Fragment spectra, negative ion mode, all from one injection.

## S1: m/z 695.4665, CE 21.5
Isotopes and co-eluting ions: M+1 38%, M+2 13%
[68.0968;7% 69.0151;7% 73.9314;6% 78.9575;18% 116.0696;7% 152.9948;32%(C3H6O5P-) 219.0261;11% 240.2860;7% 279.2331;85%(C18H31O2-) 415.2255;100%(C21H36O6P-) 433.2357;37%(C21H38O7P-) 587.3642;7% 695.4627;43%(C39H68O8P- precursor)]
Result: Head-group and chain ions give phosphatidic acid: PA 18:2_18:2, C39H69O8P, [M-H]-. tR 13.9 min.

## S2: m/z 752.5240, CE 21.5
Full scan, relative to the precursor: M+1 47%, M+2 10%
[140.0106;3% 219.1878;2% 279.2330;72%(C18H31O2-) 293.2488;100%(C19H33O2-) 472.2847;2% 476.2794;8%(C23H43NO7P-) 490.2939;5%(C24H45NO7P-) 752.5237;56%(C42H75NO8P- precursor)]
Result: Head-group and chain ions give phosphatidylethanolamine: PE 18:2_19:2, C42H76NO8P, [M-H]-. tR 13.9 min.

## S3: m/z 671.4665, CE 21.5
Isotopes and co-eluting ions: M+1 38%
[50.9728;5% 78.9576;19% 118.8387;6% 152.9945;46% 255.2326;84%(C16H31O2-) 279.2333;42%(C18H31O2-) 391.2253;100%(C19H36O6P-) 409.2367;45%(C19H38O7P-) 415.2257;28%(C21H36O6P-) 433.2377;9% 671.4656;79%(C37H68O8P- precursor)]
Result: PA 16:0_18:2, C37H69O8P, [M-H]-; phosphatidic acid by its class-specific fragments. Chain lengths come from the fragments; sn-positions and double-bond positions are open. tR 13.9 min.

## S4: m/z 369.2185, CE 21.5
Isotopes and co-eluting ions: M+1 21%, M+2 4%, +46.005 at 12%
[67.0163;12% 198.0069;13% 233.1656;50%(C14H21N2O-) 262.2446;13% 295.1809;100%(C19H23N2O- (loss of C3H6O2))]
Result: Best ion formula, uncertain: C22H29N2O3-. (p = 0.52). tR 13.9 min.

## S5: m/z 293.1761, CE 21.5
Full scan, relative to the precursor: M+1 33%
[70.9302;7% 70.9346;13% 71.0122;6% 93.0286;3% 118.0415;3% 220.1470;11%(C14H20O2-•) 221.1541;67%(C14H21O2- (loss of C3H4O2)) 236.1053;100%(C13H16O4-•) 293.1764;37%(C17H25O4- precursor)]
Result: Ion C17H25O4-, likely [M-H]- of C17H26O4; structure open. (p = 0.98). tR 14.0 min.
Chance of each structure for C17H26O4 [M-H]-: CC(C)(C)C1=CC(O)(CCC(=O)O)C=C(C(C)(C)C)C1=O 37%; CCOC(=O)C1=CC(O)(C(C)(C)C)C(=O)C(C(C)(C)C)=C1 4%; (3,5-ditert-butyl-4-hydroxyphenyl) 3-hydroxypropanoate, CC(C)(C)c1cc(OC(=O)CCO)cc(C(C)(C)C)c1O 4%; something else 55%

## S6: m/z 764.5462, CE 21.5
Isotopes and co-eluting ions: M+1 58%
[99.9843;4% 166.1628;5% 241.2172;82%(C15H29O2-) 255.2340;24% 256.8310;6% 389.2978;5% 435.8387;6% 448.8827;5% 468.7787;6% 704.5234;100%(C38H75NO8P- (loss of C2H4O2))]
Result: Level 3: PC 15:0_16:0 | C39H78NO8P | [M+HCOO]-. Branching and the place of the chain on the backbone are not determined. tR 14.0 min.

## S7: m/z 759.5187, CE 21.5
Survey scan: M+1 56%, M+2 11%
[152.9949;6%(C3H6O5P-) 267.2310;4% 269.2489;20%(C17H33O2-) 279.2330;53%(C18H31O2-) 405.2390;3% 454.5172;2% 497.2877;4%(C23H46O9P-) 670.4856;2% 676.6484;2% 697.2413;2% 759.5186;100%(C41H76O10P- precursor)]
Result: Fragments are those of a phosphatidylglycerol (or its isomer BMP). Mass fits PG 17:0_18:2, C41H77O10P, as [M-H]-. Chain lengths come from the fragments; sn-positions and double-bond positions are open. tR 14.0 min.

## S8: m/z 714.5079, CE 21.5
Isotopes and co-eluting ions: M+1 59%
[219.2013;3% 253.2173;100%(C16H29O2-) 279.2334;4%(C18H31O2-) 281.2488;35%(C18H33O2-) 478.2963;8% 714.5084;44%(C39H73NO8P- precursor)]
Result: Ion C39H73NO8P-, likely [M-H]- of C39H74NO8P; structure open. Class: Glycerophospholipids. (p = 0.98). tR 14.0 min.

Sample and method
Species: Solanum lycopersicum
Instrument: Thermo Q Exactive Plus Orbitrap
Preparation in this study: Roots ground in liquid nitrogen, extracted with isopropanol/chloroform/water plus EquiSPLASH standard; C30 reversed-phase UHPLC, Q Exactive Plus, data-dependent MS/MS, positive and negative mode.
This injection: treatment: hypoxia (48 h waterlogging); strain: Moneymaker; method: C30 reversed phase, negative mode; extract: isopropanol/chloroform/methanol lipid extraction; material: roots
Data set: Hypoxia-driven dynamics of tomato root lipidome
